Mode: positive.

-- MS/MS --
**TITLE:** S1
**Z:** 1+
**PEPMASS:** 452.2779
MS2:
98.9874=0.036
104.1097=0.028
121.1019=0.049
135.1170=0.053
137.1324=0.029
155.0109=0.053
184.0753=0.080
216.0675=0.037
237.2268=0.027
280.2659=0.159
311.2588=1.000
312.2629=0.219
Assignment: Ion formula C21H43NO7P+; adduct and structure open. Class: Glycerophospholipids. RT 6.6 min.

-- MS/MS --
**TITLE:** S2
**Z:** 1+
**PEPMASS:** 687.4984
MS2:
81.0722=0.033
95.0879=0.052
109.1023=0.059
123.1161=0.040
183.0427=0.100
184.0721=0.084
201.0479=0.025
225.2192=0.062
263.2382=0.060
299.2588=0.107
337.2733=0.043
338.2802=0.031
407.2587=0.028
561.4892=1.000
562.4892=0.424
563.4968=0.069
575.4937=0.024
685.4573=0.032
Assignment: C38H72O8P+; most likely C38H71O8P as [M+H]+. No structure assigned. Class: Glycerophospholipids. RT 9.8 min.
Structure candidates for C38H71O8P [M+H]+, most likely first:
CCCCCC=CCC=CCCCCCCCC(=O)OC(COC(=O)CCCCCCCCCCCCCC)COP(=O)(O)OCC, p=30%
CCCC=CCCCCCCCC(=O)OCC(COP(=O)(O)OCC)OC(=O)CCCCCCCCCC=CCCCCCCCC, p=3%
none of these, p=67%

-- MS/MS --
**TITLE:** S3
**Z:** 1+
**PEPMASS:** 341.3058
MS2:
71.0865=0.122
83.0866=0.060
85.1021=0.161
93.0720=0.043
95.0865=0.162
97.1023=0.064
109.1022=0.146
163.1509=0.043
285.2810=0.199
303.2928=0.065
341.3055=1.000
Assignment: Ion formula C21H41O3+; adduct and structure open. Class: Glycerolipids. RT 9.1 min.

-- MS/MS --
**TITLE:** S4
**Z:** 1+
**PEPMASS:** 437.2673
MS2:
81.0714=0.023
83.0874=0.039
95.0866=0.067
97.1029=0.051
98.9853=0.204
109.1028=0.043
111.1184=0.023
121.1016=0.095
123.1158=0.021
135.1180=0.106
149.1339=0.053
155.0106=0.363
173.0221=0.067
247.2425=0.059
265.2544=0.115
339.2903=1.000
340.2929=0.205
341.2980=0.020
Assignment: LPA 18:1, C21H41O7P, [M+H]+ (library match). RT 7.6 min.

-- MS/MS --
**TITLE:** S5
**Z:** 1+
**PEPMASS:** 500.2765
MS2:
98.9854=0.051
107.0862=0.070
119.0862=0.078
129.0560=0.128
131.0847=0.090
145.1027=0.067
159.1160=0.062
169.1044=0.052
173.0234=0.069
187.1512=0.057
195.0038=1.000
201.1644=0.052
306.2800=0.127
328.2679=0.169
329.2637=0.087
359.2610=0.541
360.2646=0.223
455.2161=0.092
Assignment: Fragments are those of a lysophosphatidylethanolamine. Mass fits LPE 20:5, C25H42NO7P, as [M+H]+. RT 6.5 min.

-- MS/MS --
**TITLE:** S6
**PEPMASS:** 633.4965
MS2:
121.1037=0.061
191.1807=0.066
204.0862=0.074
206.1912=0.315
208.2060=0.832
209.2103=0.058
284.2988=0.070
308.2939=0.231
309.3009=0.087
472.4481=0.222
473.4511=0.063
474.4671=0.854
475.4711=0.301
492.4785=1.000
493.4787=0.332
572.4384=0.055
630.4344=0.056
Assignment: Not annotated. RT 9.6 min.

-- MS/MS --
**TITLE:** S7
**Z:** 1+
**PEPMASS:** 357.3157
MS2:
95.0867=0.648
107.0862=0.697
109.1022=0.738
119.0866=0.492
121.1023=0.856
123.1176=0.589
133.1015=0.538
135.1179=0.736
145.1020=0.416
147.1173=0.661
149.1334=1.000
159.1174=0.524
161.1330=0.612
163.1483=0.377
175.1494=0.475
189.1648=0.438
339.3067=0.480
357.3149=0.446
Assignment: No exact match. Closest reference: a known compound, CC(=CCCC(C)C1CCC(C)C12CC=C(C)C(O)C2)CO ([M+H-H2O]+ 289.2526), shifted by +68.0626 (+C5H8). That gives C25H41O+. The formula is firmer than the structure. RT 8.3 min.

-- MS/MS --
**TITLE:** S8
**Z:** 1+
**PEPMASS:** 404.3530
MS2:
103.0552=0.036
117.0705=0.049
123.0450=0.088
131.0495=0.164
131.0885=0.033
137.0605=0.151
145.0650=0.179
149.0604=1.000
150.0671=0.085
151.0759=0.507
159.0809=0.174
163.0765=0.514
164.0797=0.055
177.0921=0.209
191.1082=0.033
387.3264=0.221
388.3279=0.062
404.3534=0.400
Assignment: Ion formula C26H46NO2+; adduct and structure open. RT 7.7 min.

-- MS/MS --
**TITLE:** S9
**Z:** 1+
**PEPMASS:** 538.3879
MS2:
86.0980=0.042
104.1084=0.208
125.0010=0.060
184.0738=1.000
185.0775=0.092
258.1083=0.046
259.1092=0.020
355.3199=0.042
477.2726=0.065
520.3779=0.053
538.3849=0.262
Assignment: Level 3: LPC 19:0 | C27H56NO7P | [M+H]+. Branching and the place of the chain on the backbone are not determined. RT 7.9 min.

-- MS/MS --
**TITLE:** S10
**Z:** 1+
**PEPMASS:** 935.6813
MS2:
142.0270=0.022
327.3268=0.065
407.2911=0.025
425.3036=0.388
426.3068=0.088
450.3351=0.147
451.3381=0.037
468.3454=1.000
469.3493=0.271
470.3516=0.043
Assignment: Ion formula C46H101N2O12P2+; adduct and structure open. Class: Glycerophospholipids. RT 7.8 min.

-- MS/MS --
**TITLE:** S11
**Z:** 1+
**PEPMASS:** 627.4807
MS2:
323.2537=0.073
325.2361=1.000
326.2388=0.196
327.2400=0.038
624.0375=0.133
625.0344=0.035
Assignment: Ion formula C34H68NaO8+; adduct and structure open. RT 7.7 min.

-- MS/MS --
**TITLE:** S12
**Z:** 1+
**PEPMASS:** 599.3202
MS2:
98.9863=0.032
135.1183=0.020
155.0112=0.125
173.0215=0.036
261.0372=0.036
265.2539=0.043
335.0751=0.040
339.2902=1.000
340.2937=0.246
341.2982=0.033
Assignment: C27H52O12P+; most likely C27H51O12P as [M+H]+. No structure assigned. RT 6.9 min.

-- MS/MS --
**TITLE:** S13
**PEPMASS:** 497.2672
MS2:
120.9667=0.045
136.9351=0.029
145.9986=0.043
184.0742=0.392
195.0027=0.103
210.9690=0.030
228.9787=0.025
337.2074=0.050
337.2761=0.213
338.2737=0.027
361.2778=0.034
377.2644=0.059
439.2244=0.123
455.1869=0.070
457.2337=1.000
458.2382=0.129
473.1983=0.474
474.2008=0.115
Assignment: No confident match or formula. RT 6.8 min.

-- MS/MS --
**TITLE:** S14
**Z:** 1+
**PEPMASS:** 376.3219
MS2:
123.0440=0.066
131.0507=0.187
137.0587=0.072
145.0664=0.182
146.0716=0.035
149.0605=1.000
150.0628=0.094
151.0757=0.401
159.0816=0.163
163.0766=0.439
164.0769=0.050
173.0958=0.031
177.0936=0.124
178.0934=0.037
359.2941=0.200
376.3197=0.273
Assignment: Ion formula C24H42NO2+; adduct and structure open. RT 7.1 min.

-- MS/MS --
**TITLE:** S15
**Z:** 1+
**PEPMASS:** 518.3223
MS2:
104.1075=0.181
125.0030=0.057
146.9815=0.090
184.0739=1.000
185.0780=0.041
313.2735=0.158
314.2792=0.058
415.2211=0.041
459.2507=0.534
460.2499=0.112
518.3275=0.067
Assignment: Ion formula C24H50NNaO7P+; adduct and structure open. Class: Glycerophospholipids. RT 7.1 min.

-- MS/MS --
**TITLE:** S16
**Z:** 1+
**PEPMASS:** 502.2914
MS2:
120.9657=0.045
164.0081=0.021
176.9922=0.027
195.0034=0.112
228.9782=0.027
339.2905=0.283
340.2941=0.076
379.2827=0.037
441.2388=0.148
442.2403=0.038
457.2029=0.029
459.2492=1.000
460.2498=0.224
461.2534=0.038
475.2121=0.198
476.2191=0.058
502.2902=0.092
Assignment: C23H46NNaO7P+; most likely C23H46NO7P as [M+Na]+. No structure assigned. Class: Glycerophospholipids. RT 7.2 min.

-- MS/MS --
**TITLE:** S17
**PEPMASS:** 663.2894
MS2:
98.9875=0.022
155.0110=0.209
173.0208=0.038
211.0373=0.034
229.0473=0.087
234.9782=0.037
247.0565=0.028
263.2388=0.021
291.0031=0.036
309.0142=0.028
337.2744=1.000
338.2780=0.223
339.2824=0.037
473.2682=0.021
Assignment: Unassigned. RT 6.4 min.

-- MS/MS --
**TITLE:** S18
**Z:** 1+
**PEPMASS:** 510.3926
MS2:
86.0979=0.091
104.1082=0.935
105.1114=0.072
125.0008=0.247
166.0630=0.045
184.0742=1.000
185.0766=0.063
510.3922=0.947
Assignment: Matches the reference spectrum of LPC O-18:0: C26H56NO6P, ion [M+H]+. (ether lysophosphatidylcholine). RT 7.8 min.

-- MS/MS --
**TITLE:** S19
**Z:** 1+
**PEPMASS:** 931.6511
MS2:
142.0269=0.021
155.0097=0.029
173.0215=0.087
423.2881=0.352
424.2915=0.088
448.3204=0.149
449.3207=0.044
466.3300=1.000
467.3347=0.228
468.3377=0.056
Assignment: Ion formula C46H97N2O12P2+; adduct and structure open. Class: Glycerophospholipids. RT 7.3 min.

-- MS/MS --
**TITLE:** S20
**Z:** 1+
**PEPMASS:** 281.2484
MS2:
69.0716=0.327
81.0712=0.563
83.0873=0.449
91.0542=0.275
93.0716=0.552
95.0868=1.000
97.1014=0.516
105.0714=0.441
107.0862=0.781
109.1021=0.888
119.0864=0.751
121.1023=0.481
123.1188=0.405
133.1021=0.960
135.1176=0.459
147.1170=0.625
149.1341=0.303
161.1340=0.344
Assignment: Ion formula C18H33O2+; adduct and structure open. Class: Fatty Acyls. RT 8.6 min.

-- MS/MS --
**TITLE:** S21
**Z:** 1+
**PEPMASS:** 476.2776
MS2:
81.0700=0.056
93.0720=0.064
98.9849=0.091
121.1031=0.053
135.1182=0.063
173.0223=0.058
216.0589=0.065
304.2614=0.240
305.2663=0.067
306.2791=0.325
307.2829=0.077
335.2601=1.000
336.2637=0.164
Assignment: Level 3: LPE 18:3 | C23H42NO7P | [M+H]+. The chain is known only by its carbons and double bonds. RT 6.5 min.

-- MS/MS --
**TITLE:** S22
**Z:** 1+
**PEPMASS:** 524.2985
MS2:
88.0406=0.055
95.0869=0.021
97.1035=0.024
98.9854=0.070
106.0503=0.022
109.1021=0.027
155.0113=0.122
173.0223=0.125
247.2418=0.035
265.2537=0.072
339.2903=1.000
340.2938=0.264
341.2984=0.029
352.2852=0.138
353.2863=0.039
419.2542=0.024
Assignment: Level 3: C24H46NO9P | [M+H]+ | LPS 18:1 or isomer. (lysophosphatidylserine). RT 7.0 min.

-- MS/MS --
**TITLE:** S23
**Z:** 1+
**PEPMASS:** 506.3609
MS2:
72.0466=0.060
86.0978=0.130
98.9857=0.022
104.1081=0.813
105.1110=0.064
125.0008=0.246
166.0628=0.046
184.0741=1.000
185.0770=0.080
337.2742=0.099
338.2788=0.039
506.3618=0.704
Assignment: [M+H]+ of LPC O-18:2, C26H52NO6P. RT 7.0 min.

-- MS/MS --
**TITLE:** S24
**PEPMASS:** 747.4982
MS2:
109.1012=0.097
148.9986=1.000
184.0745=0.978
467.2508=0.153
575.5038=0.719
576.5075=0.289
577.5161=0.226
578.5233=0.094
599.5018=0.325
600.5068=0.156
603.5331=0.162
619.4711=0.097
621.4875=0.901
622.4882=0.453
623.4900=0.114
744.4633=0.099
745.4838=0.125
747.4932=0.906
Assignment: Not annotated. RT 8.9 min.

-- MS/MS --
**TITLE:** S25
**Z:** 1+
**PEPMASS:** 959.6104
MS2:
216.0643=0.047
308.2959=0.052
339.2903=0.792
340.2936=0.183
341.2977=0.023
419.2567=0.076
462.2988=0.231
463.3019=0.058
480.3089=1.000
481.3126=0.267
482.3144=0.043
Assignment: Ion formula C46H93N2O14P2+; adduct and structure open. RT 7.1 min.

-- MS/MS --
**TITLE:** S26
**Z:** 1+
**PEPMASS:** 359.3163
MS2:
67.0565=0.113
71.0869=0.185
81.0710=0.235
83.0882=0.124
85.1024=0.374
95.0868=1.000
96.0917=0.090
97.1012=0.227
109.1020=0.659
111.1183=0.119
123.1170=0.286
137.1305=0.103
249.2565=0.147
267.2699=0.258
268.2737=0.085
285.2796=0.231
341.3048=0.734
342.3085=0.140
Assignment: [M+H]+ of MG 18:0, C21H42O4; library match, given at the level the spectrum supports. Belongs to monoacylglycerol. RT 9.1 min.

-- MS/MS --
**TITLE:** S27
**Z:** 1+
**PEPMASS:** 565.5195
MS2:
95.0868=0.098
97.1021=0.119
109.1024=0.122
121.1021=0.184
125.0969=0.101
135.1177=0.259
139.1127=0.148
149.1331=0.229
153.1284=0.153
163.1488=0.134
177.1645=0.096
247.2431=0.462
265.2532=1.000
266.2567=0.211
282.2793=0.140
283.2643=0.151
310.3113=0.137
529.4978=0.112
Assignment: Ion formula C36H69O4+; adduct and structure open. RT 9.0 min.

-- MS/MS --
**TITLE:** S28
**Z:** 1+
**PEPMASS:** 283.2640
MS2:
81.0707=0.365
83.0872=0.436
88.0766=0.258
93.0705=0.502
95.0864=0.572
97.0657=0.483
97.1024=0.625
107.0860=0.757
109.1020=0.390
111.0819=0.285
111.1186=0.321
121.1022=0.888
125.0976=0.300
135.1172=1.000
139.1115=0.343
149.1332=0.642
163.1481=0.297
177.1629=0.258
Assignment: Ion formula C18H35O2+; adduct and structure open. RT 9.0 min.

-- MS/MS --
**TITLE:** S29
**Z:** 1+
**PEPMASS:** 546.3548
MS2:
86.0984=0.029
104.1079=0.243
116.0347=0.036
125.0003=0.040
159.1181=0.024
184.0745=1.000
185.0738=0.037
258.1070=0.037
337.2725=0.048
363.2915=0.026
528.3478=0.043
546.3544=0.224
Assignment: lysophosphatidylcholine; LPC 20:3; C28H52NO7P; [M+H]+. RT 6.9 min.

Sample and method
Source given for the study: food metagenome
MS platform: maXis
Study design: Food and beverage samples from Italy, including plants, insects, dairy and processed foods, were profiled by untargeted LC-MS/MS after ethanol-water extraction. The design is a survey of many food types, with no treatment groups.
Material: black ant
Method: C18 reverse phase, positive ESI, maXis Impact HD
Extract: ethanol-water (19:1)
Data set: GFOP - Food - Italy - Italy plate2
